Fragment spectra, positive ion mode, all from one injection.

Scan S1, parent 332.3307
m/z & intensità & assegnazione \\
91.0542 & 44 & C7H7+ \\
92.0575 & 3 &  \\
240.2685 & 25 & C16H34N+ \\
241.2720 & 6 &  \\
332.3308 & 100 & precursor \\
Annotation: Benzyl-dimethyl-tetradecylammonium, CCCCCCCCCCCCCC[N+](C)(C)Cc1ccccc1 or a close isomer (C23H42N, [M]+). Class: Benzene and substituted derivatives. (p = 0.94). Elutes at 326 s.
Candidates for C23H42N [M]+, with the chance of each: 94% Benzyl-dimethyl-tetradecylammonium, CCCCCCCCCCCCCC[N+](C)(C)Cc1ccccc1; 6% other

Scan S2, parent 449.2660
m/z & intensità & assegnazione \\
79.0544 & 6 & C6H7+ \\
81.0700 & 27 & C6H9+ \\
83.0856 & 12 & C6H11+ \\
93.0699 & 8 & C7H9+ \\
95.0855 & 27 & C7H11+ \\
97.1012 & 7 & C7H13+ \\
107.0855 & 6 & C8H11+ \\
109.1012 & 15 & C8H13+ \\
112.9998 & 42 & CH6O4P+ \\
119.0856 & 5 & C9H11+ \\
121.1012 & 8 & C9H13+ \\
123.1168 & 8 & C9H15+ \\
133.1011 & 6 & C10H13+ \\
135.1168 & 4 &  \\
147.1168 & 5 & C11H15+ \\
161.1326 & 4 &  \\
169.0261 & 48 & C4H10O5P+ \\
187.0365 & 5 & C4H12O6P+ \\
245.2263 & 4 &  \\
263.2367 & 7 & C18H31O+ \\
337.2733 & 100 & C21H37O3+ \\
338.2768 & 30 &  \\
Annotation: Ion C22H42O7P+, likely [M+H]+ of C22H41O7P; structure open. Class: Glycerophospholipids. (p = 0.98). Elutes at 314 s.
Candidates for C22H41O7P [M+H]+, with the chance of each: 44% CCCCCC=CCC=CCCCCCCCC(=O)OCC(O)COP(=O)(O)OC; 5% CCCCCC=CCC=CCCCCCCCC(=O)OC(CO)COP(=O)(O)OC (in silico); 51% other

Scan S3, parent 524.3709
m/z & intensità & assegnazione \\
86.0965 & 16 & C5H12N+ \\
104.1070 & 80 & C5H14NO+ \\
105.1103 & 5 &  \\
124.9998 & 7 & C2H6O4P+ \\
184.0733 & 100 & C5H15NO4P+ \\
185.0768 & 6 &  \\
506.3600 & 7 & C26H53NO6P+ \\
524.3708 & 17 & precursor \\
Annotation: [M+H]+ of LPC 18:0, C26H54NO7P (rule-based lipid annotation). Elutes at 324 s.

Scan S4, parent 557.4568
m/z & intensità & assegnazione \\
81.0701 & 18 & C6H9+ \\
83.0857 & 6 & C6H11+ \\
93.0699 & 6 & C7H9+ \\
95.0856 & 18 & C7H11+ \\
105.0699 & 13 & C8H9+ \\
107.0855 & 6 & C8H11+ \\
109.1012 & 9 & C8H13+ \\
119.0855 & 16 & C9H11+ \\
131.0856 & 9 & C10H11+ \\
133.1012 & 8 & C10H13+ \\
145.1013 & 9 & C11H13+ \\
147.1171 & 7 & C11H15+ \\
161.1326 & 10 & C12H17+ \\
173.1349 & 7 &  \\
175.1481 & 9 & C13H19+ \\
187.1483 & 6 & C14H19+ \\
201.1639 & 6 & C15H21+ \\
521.4355 & 15 & C36H57O2+ \\
522.4379 & 9 &  \\
539.4455 & 11 & C36H59O3+ \\
540.4495 & 6 &  \\
557.4564 & 100 & precursor \\
Annotation: Ion formula probably C36H61O4+. (p = 0.70). Elutes at 312 s.

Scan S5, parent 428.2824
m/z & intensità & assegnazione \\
75.0266 & 25 &  \\
81.0700 & 4 & C6H9+ \\
95.0854 & 4 & C7H11+ \\
102.0550 & 7 & C4H8NO2+ \\
149.0268 & 21 & C5H9O3S+ \\
166.0534 & 100 & C5H12NO3S+ \\
167.0571 & 5 &  \\
168.0483 & 3 & C8H10NOS+ \\
318.2791 & 12 & C21H36NO+ \\
364.2849 & 91 & C22H38NO3+ \\
365.2881 & 25 &  \\
Annotation: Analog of FA 18:2 amide of methionine; mass difference +15.9949, +O. Likely C23H41NO4S, observed as [M+H]+. The formula is firmer than the structure. Elutes at 315 s.

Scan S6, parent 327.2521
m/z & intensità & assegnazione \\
79.0545 & 27 & C6H7+ \\
81.0700 & 55 & C6H9+ \\
83.0857 & 29 & C6H11+ \\
93.0699 & 38 & C7H9+ \\
95.0856 & 51 & C7H11+ \\
97.1013 & 34 & C7H13+ \\
107.0855 & 36 & C8H11+ \\
109.1012 & 60 & C8H13+ \\
117.0546 & 69 & C5H9O3+ \\
121.1012 & 31 & C9H13+ \\
125.0961 & 30 & C8H13O+ \\
135.1170 & 28 & C10H15+ \\
139.1118 & 25 & C9H15O+ \\
147.1170 & 31 & C11H15+ \\
165.1297 & 27 &  \\
171.0141 & 30 &  \\
195.1382 & 55 & C12H19O2+ \\
255.1589 & 49 & C14H23O4+ \\
277.2159 & 100 & C18H29O2+ \\
295.2267 & 32 & C18H31O3+ \\
309.2417 & 62 & C19H33O3+ \\
327.2563 & 35 & precursor \\
Annotation: Ion C19H35O4+, likely [M+H]+ of C19H34O4; structure open. (p = 0.89). Elutes at 319 s.

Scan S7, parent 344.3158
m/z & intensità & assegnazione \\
81.0701 & 7 & C6H9+ \\
83.0856 & 6 & C6H11+ \\
88.0758 & 100 & C4H10NO+ \\
89.0790 & 5 &  \\
95.0856 & 8 & C7H11+ \\
97.1012 & 8 & C7H13+ \\
99.0805 & 3 &  \\
107.0855 & 4 &  \\
109.1012 & 4 & C8H13+ \\
125.0961 & 7 & C8H13O+ \\
203.1278 & 7 &  \\
252.2685 & 6 & C17H34N+ \\
264.2684 & 6 & C18H34N+ \\
270.2789 & 9 & C17H36NO+ \\
277.2154 & 5 &  \\
282.2787 & 52 & C18H36NO+ \\
283.2822 & 13 &  \\
300.2890 & 56 & C18H38NO2+ \\
301.2924 & 14 &  \\
308.2944 & 4 & C20H38NO+ \\
326.3048 & 8 & C20H40NO2+ \\
344.3160 & 51 & precursor \\
Annotation: The ion is C20H42NO3+. (p = 0.99). Elutes at 310 s.

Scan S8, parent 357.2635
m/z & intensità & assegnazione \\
81.0700 & 20 & C6H9+ \\
93.0699 & 20 & C7H9+ \\
95.0855 & 54 & C7H11+ \\
99.0805 & 97 & C6H11O+ \\
102.0913 & 12 &  \\
109.1012 & 29 & C8H13+ \\
119.0856 & 23 & C9H11+ \\
133.1012 & 14 & C10H13+ \\
137.0962 & 32 & C9H13O+ \\
149.1327 & 13 & C11H17+ \\
151.1118 & 60 & C10H15O+ \\
155.1067 & 61 & C9H15O2+ \\
159.1170 & 15 & C12H15+ \\
167.1433 & 12 & C11H19O+ \\
177.1273 & 26 & C12H17O+ \\
195.1379 & 35 & C12H19O2+ \\
227.1640 & 13 & C13H23O3+ \\
275.2001 & 50 & C18H27O2+ \\
293.2106 & 100 & C18H29O3+ \\
294.2138 & 26 &  \\
307.2261 & 45 & C19H31O3+ \\
357.2613 & 44 & precursor \\
Annotation: Ion C20H37O5+, likely [M+H]+ of C20H36O5; structure open. (p = 0.95). Elutes at 311 s.

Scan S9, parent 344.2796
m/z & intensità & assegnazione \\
79.0544 & 24 & C6H7+ \\
81.0700 & 57 & C6H9+ \\
83.0857 & 22 & C6H11+ \\
93.0699 & 48 & C7H9+ \\
95.0855 & 43 & C7H11+ \\
107.0855 & 32 & C8H11+ \\
109.1012 & 87 & C8H13+ \\
119.0855 & 29 & C9H11+ \\
121.1011 & 34 & C9H13+ \\
133.1012 & 23 & C10H13+ \\
135.1168 & 24 & C10H15+ \\
137.0961 & 25 & C9H13O+ \\
139.1118 & 30 & C9H15O+ \\
147.1169 & 22 & C11H15+ \\
149.1326 & 27 & C11H17+ \\
155.1066 & 37 & C9H15O2+ \\
161.1326 & 22 & C12H17+ \\
173.1174 & 92 & C9H17O3+ \\
277.2158 & 100 & C18H29O2+ \\
278.2191 & 24 &  \\
295.2261 & 23 & C18H31O3+ \\
309.2417 & 39 & C19H33O3+ \\
Annotation: Ion C19H38NO4+, likely [M+NH4]+ of C19H34O4; structure open. Class: Fatty Acyls. (p = 0.97). Elutes at 318 s.

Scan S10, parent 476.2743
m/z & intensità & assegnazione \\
81.0701 & 9 & C6H9+ \\
86.0965 & 9 &  \\
89.0606 & 4 &  \\
93.0708 & 4 &  \\
95.0856 & 10 & C7H11+ \\
119.0865 & 4 &  \\
120.9661 & 11 &  \\
147.1180 & 4 &  \\
163.0166 & 3 &  \\
176.9941 & 4 &  \\
195.0037 & 7 & C3H9NaO6P+ \\
313.2731 & 27 & C19H37O3+ \\
314.2809 & 6 &  \\
337.2736 & 34 &  \\
415.2227 & 23 & C19H37NaO6P+ \\
416.2276 & 8 &  \\
433.2326 & 100 & C19H39NaO7P+ \\
434.2358 & 25 &  \\
435.2469 & 4 &  \\
476.2738 & 22 & precursor \\
Annotation: C21H44NO7P, [M+Na]+: LPE 16:0 or an isomer (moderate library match). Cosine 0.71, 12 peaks. Elutes at 308 s.

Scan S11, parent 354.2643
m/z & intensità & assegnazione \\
81.0700 & 40 & C6H9+ \\
83.0857 & 15 & C6H11+ \\
95.0855 & 36 & C7H11+ \\
109.1012 & 41 & C8H13+ \\
117.0546 & 34 & C5H9O3+ \\
119.0855 & 15 & C9H11+ \\
121.1026 & 18 &  \\
135.1167 & 15 & C10H15+ \\
137.0961 & 19 & C9H13O+ \\
165.0912 & 20 & C10H13O2+ \\
182.1175 & 90 & C10H16NO2+ \\
183.1041 & 19 & C13H13N+• \\
200.1281 & 100 & C10H18NO3+ \\
224.1282 & 32 & C12H18NO3+ \\
242.1385 & 42 & C12H20NO4+ \\
263.2372 & 15 & C18H31O+ \\
294.2425 & 19 & C18H32NO2+ \\
312.2526 & 73 & C18H34NO3+ \\
313.2557 & 18 &  \\
336.3259 & 23 &  \\
337.3291 & 15 &  \\
354.2649 & 40 & precursor \\
Annotation: The ion is C20H36NO4+. (p = 1.00). Elutes at 314 s.

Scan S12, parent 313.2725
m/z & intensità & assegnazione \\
81.0701 & 18 & C6H9+ \\
83.0857 & 13 & C6H11+ \\
85.1013 & 21 & C6H13+ \\
89.0607 & 4 &  \\
93.0710 & 3 & C7H9+ \\
95.0856 & 28 & C7H11+ \\
96.0900 & 3 &  \\
97.1012 & 11 & C7H13+ \\
107.0866 & 3 & C8H11+ \\
109.1013 & 17 & C8H13+ \\
111.1180 & 3 &  \\
123.1169 & 7 & C9H15+ \\
137.0599 & 7 &  \\
137.1345 & 3 &  \\
187.1148 & 3 &  \\
239.2405 & 3 &  \\
249.1516 & 4 &  \\
257.2474 & 5 & C16H33O2+ \\
267.1589 & 7 &  \\
294.2138 & 15 &  \\
295.2171 & 7 &  \\
313.2729 & 100 & precursor \\
Annotation: The ion is C19H37O3+. Possibly formed in the source. (p = 1.00). Elutes at 307 s.

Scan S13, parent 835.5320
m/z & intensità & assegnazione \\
79.0545 & 6 & C6H7+ \\
81.0700 & 34 & C6H9+ \\
83.0856 & 13 & C6H11+ \\
85.1013 & 10 & C6H13+ \\
91.0541 & 4 &  \\
93.0700 & 7 & C7H9+ \\
95.0855 & 38 & C7H11+ \\
97.1012 & 7 & C7H13+ \\
107.0854 & 6 & C8H11+ \\
109.1012 & 19 & C8H13+ \\
121.1012 & 6 & C9H13+ \\
123.1168 & 10 & C9H15+ \\
133.1013 & 4 & C10H13+ \\
137.1327 & 4 &  \\
239.2371 & 5 & C16H31O+ \\
263.2370 & 5 & C18H31O+ \\
313.2727 & 5 & C19H37O3+ \\
447.3451 & 4 & C28H47O4+ \\
575.5035 & 100 & C37H67O4+ \\
576.5069 & 44 &  \\
577.5121 & 11 &  \\
653.4742 & 8 &  \\
Annotation: Ion C43H80O13P+, likely [M+H]+ of C43H79O13P; structure open. Class: Glycerophospholipids. (p = 0.97). Elutes at 306 s.

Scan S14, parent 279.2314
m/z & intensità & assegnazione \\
79.0543 & 6 & C6H7+ \\
81.0700 & 94 & C6H9+ \\
82.0734 & 6 &  \\
83.0857 & 5 & C6H11+ \\
93.0699 & 9 & C7H9+ \\
95.0855 & 100 & C7H11+ \\
96.0888 & 9 &  \\
107.0855 & 8 & C8H11+ \\
109.1012 & 40 & C8H13+ \\
121.1012 & 9 & C9H13+ \\
123.1168 & 24 & C9H15+ \\
131.0857 & 7 & C10H11+ \\
135.1168 & 8 & C10H15+ \\
137.1325 & 18 & C10H17+ \\
149.1326 & 7 & C11H17+ \\
151.1480 & 7 & C11H19+ \\
159.1169 & 5 &  \\
173.1325 & 12 &  \\
187.1479 & 6 &  \\
195.1377 & 5 & C12H19O2+ \\
209.1534 & 5 & C13H21O2+ \\
279.2314 & 29 & precursor \\
Annotation: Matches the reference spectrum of FA 18:3: C18H30O2, ion [M+H]+. Elutes at 312 s.

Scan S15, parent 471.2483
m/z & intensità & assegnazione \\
81.0701 & 12 & C6H9+ \\
83.0856 & 5 & C6H11+ \\
93.0699 & 4 & C7H9+ \\
95.0855 & 11 & C7H11+ \\
97.1012 & 3 &  \\
107.0854 & 3 &  \\
109.1012 & 6 & C8H13+ \\
121.1012 & 3 &  \\
123.1168 & 3 &  \\
134.9818 & 90 & CH5NaO4P+ \\
209.0185 & 7 & C4H11NaO6P+ \\
216.1596 & 8 &  \\
282.2787 & 4 &  \\
300.2892 & 5 &  \\
337.2734 & 32 &  \\
338.2768 & 9 &  \\
359.2559 & 8 & C21H36NaO3+ \\
377.2663 & 6 & C21H38NaO4+ \\
453.2375 & 4 & C22H39NaO6P+ \\
471.2481 & 100 & precursor \\
Annotation: Ion C22H41NaO7P+, likely [M+Na]+ of C22H41O7P; structure open. Class: Glycerophospholipids. (p = 0.92). Elutes at 316 s.
Candidates for C22H41O7P [M+Na]+, with the chance of each: 43% CCCCCC=CCC=CCCCCCCCC(=O)OCC(O)COP(=O)(O)OC; 6% CCCCCC=CCC=CCCCCCCCC(=O)OC(CO)COP(=O)(O)OC (in silico); 51% other

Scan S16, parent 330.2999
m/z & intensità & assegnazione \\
75.0636 & 39 &  \\
81.0701 & 8 & C6H9+ \\
83.0864 & 7 & C6H11+ \\
86.0601 & 12 & C4H8NO+ \\
95.0856 & 10 & C7H11+ \\
97.1021 & 5 & C7H13+ \\
130.0863 & 8 & C6H12NO2+ \\
252.2727 & 4 &  \\
256.2680 & 5 &  \\
264.2677 & 9 & C18H34N+ \\
265.2559 & 5 &  \\
266.2883 & 5 &  \\
267.1583 & 7 &  \\
270.2783 & 7 & C17H36NO+ \\
282.2787 & 40 & C18H36NO+ \\
283.2815 & 8 &  \\
294.2783 & 24 & C19H36NO+ \\
300.2887 & 18 & C18H38NO2+ \\
301.2975 & 5 &  \\
312.2892 & 25 & C19H38NO2+ \\
313.2931 & 6 &  \\
330.3000 & 100 & precursor \\
Annotation: The ion is C19H40NO3+. (p = 0.99). Elutes at 306 s.

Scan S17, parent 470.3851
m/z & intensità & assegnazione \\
79.0543 & 6 & C6H7+ \\
81.0701 & 14 & C6H9+ \\
83.0857 & 6 & C6H11+ \\
91.0550 & 4 & C7H7+ \\
93.0707 & 4 & C7H9+ \\
95.0855 & 12 & C7H11+ \\
107.0867 & 4 &  \\
109.1012 & 8 & C8H13+ \\
119.0868 & 4 &  \\
121.1028 & 5 &  \\
134.9833 & 4 &  \\
198.1486 & 15 & C11H20NO2+ \\
215.1785 & 3 & C16H23+ \\
216.1596 & 84 & C11H22NO3+ \\
217.1629 & 11 &  \\
218.0663 & 8 &  \\
280.2632 & 35 & C18H34NO+ \\
281.2662 & 6 &  \\
298.2733 & 35 & C18H36NO2+ \\
299.2772 & 8 &  \\
452.3740 & 8 & C27H50NO4+ \\
470.3842 & 100 & precursor \\
Annotation: Ion formula probably C27H52NO5+. (p = 0.78). Elutes at 307 s.

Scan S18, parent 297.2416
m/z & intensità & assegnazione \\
79.0544 & 22 & C6H7+ \\
81.0700 & 80 & C6H9+ \\
83.0856 & 31 & C6H11+ \\
93.0699 & 27 & C7H9+ \\
95.0855 & 74 & C7H11+ \\
97.1012 & 56 & C7H13+ \\
99.0804 & 20 & C6H11O+ \\
107.0855 & 38 & C8H11+ \\
109.1012 & 58 & C8H13+ \\
121.1012 & 22 & C9H13+ \\
123.1168 & 26 & C9H15+ \\
125.0961 & 49 & C8H13O+ \\
135.1168 & 43 & C10H15+ \\
137.1324 & 18 & C10H17+ \\
147.1168 & 21 & C11H15+ \\
153.1275 & 19 & C10H17O+ \\
189.1121 & 26 &  \\
243.2107 & 17 & C18H27+ \\
261.2209 & 39 & C18H29O+ \\
279.2314 & 100 & C18H31O2+ \\
280.2351 & 26 &  \\
297.2419 & 14 & precursor \\
Annotation: The ion is C18H33O3+. (p = 1.00). Elutes at 323 s.

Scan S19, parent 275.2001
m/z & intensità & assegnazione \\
79.0544 & 24 & C6H7+ \\
81.0701 & 25 & C6H9+ \\
91.0543 & 20 & C7H7+ \\
93.0699 & 32 & C7H9+ \\
95.0856 & 23 & C7H11+ \\
105.0700 & 27 & C8H9+ \\
107.0855 & 32 & C8H11+ \\
109.1023 & 12 &  \\
119.0869 & 25 &  \\
121.1011 & 28 & C9H13+ \\
131.0873 & 12 &  \\
133.1012 & 27 & C10H13+ \\
135.1185 & 19 &  \\
147.1167 & 20 & C11H15+ \\
149.0962 & 19 & C10H13O+ \\
149.1324 & 13 & C11H17+ \\
159.1171 & 13 & C12H15+ \\
165.0545 & 21 &  \\
233.1538 & 31 & C15H21O2+ \\
234.1577 & 14 &  \\
257.1908 & 14 & C18H25O+ \\
275.1999 & 100 & precursor \\
Annotation: The ion is C18H27O2+. Possibly formed in the source. (p = 1.00). Elutes at 310 s.

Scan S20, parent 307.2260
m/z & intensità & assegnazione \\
79.0544 & 40 & C6H7+ \\
81.0700 & 50 & C6H9+ \\
91.0542 & 26 & C7H7+ \\
93.0699 & 40 & C7H9+ \\
95.0491 & 22 & C6H7O+ \\
95.0855 & 36 & C7H11+ \\
97.1012 & 33 & C7H13+ \\
105.0699 & 33 & C8H9+ \\
107.0855 & 51 & C8H11+ \\
109.1012 & 23 & C8H13+ \\
119.0855 & 35 & C9H11+ \\
121.1011 & 26 & C9H13+ \\
125.0961 & 100 & C8H13O+ \\
131.0855 & 24 & C10H11+ \\
133.1011 & 36 & C10H13+ \\
135.0803 & 21 & C9H11O+ \\
137.0961 & 30 & C9H13O+ \\
149.0961 & 47 & C10H13O+ \\
151.1118 & 25 & C10H15O+ \\
219.1744 & 52 &  \\
275.2000 & 76 & C18H27O2+ \\
307.2265 & 39 & precursor \\
Annotation: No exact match. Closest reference: FA 18:2;O3 ([M+H-2H2O]+ 293.2111), shifted by +14.0157 (+CH2). Ion formula C19H31O3+. Probably one more CH2 (methylated form or homolog); the site is not known. The formula is firmer than the structure. Elutes at 327 s.

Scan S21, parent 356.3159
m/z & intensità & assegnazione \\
79.0544 & 4 &  \\
81.0700 & 14 & C6H9+ \\
83.0856 & 6 & C6H11+ \\
90.0549 & 4 &  \\
93.0699 & 5 & C7H9+ \\
95.0855 & 15 & C7H11+ \\
97.1012 & 5 & C7H13+ \\
102.0914 & 100 & C5H12NO+ \\
103.0946 & 5 &  \\
107.0855 & 3 &  \\
109.1012 & 7 & C8H13+ \\
121.1012 & 6 & C9H13+ \\
123.1167 & 4 &  \\
135.1166 & 4 &  \\
250.2531 & 5 & C17H32N+ \\
262.2524 & 5 & C18H32N+ \\
280.2629 & 41 & C18H34NO+ \\
281.2664 & 10 &  \\
298.2734 & 39 & C18H36NO2+ \\
299.2769 & 9 &  \\
338.3050 & 4 &  \\
356.3160 & 55 & precursor \\
Annotation: Ion formula probably C21H42NO3+. (p = 0.88). Elutes at 307 s.

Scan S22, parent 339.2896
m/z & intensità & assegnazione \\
79.0544 & 9 & C6H7+ \\
81.0700 & 31 & C6H9+ \\
83.0857 & 35 & C6H11+ \\
85.1013 & 6 & C6H13+ \\
93.0699 & 13 & C7H9+ \\
95.0855 & 34 & C7H11+ \\
97.0649 & 6 & C6H9O+ \\
97.1012 & 26 & C7H13+ \\
107.0855 & 12 & C8H11+ \\
109.1012 & 23 & C8H13+ \\
111.0805 & 5 & C7H11O+ \\
111.1168 & 9 & C8H15+ \\
121.1012 & 22 & C9H13+ \\
123.1168 & 8 & C9H15+ \\
135.1168 & 18 & C10H15+ \\
139.1117 & 4 & C9H15O+ \\
149.1326 & 9 & C11H17+ \\
163.1482 & 4 & C12H19+ \\
247.2417 & 4 & C18H31+ \\
265.2522 & 5 & C18H33O+ \\
298.2730 & 5 &  \\
339.2896 & 100 & precursor \\
Annotation: The ion is C21H39O3+. (p = 1.00). Elutes at 328 s.

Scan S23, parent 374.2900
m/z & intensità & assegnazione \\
93.0698 & 19 & C7H9+ \\
95.0855 & 43 & C7H11+ \\
99.0804 & 100 & C6H11O+ \\
109.1012 & 24 & C8H13+ \\
119.0856 & 26 & C9H11+ \\
137.0961 & 31 & C9H13O+ \\
151.1118 & 61 & C10H15O+ \\
155.1066 & 56 & C9H15O2+ \\
177.1274 & 25 & C12H17O+ \\
195.1380 & 34 & C12H19O2+ \\
227.1642 & 17 & C13H23O3+ \\
275.2001 & 47 & C18H27O2+ \\
283.1143 & 15 &  \\
293.2105 & 100 & C18H29O3+ \\
294.2139 & 26 &  \\
307.2261 & 50 & C19H31O3+ \\
317.1783 & 23 &  \\
331.1353 & 38 &  \\
333.1506 & 89 &  \\
334.1541 & 27 &  \\
335.1887 & 58 &  \\
351.1618 & 29 &  \\
Annotation: Ion C20H40NO5+, likely [M+NH4]+ of C20H36O5; structure open. (p = 0.95). Elutes at 311 s.

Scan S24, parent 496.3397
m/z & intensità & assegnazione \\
86.0965 & 17 & C5H12N+ \\
104.1070 & 79 & C5H14NO+ \\
105.1103 & 5 &  \\
124.9998 & 7 & C2H6O4P+ \\
184.0733 & 100 & C5H15NO4P+ \\
185.0769 & 6 &  \\
478.3290 & 7 & C24H49NO6P+ \\
496.3403 & 16 & precursor \\
Annotation: LPC 16:0, C24H50NO7P, [M+H]+; lysophosphatidylcholine by its class-specific fragments. Elutes at 311 s.

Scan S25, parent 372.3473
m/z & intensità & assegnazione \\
81.0700 & 8 & C6H9+ \\
83.0857 & 8 & C6H11+ \\
90.0550 & 3 &  \\
93.0699 & 4 &  \\
95.0855 & 10 & C7H11+ \\
97.1012 & 6 & C7H13+ \\
109.1012 & 7 & C8H13+ \\
116.1070 & 100 & C6H14NO+ \\
117.1103 & 7 &  \\
252.2683 & 9 & C17H34N+ \\
254.2838 & 4 &  \\
264.2680 & 9 &  \\
270.2787 & 13 & C17H36NO+ \\
282.2787 & 69 & C18H36NO+ \\
283.2818 & 17 &  \\
300.2890 & 89 & C18H38NO2+ \\
301.2922 & 21 &  \\
336.3259 & 3 &  \\
354.3371 & 5 & C22H44NO2+ \\
372.3472 & 76 & precursor \\
Annotation: Ion C22H46NO3+, likely [M+H]+ of C22H45NO3; structure open. (p = 0.96). Elutes at 323 s.

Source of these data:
Species: Zea mays
Acquired on: Q-Exactive
Preparation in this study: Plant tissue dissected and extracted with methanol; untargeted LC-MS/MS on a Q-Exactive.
Material: corn plant tissue
Treatment: untreated control
Extract: methanol
Project: Corn-Bacillus Interaction V
Tags: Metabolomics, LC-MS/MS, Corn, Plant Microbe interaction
